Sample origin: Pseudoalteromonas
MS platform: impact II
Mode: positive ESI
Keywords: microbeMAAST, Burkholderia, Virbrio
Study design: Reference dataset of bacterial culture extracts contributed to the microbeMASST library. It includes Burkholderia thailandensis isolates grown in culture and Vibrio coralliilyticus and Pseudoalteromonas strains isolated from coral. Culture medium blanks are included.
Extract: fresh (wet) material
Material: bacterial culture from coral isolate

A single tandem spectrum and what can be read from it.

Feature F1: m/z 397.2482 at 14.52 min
77.039: 26; 79.054: 45 (C6H7+); 103.055: 43 (C8H7+); 105.070: 1000 (C8H9+); 106.073: 67; 379.240: 20; 397.248: 646 (C24H33N2O3+ precursor)
Annotation: The ion is C24H33N2O3+. (p = 0.99)
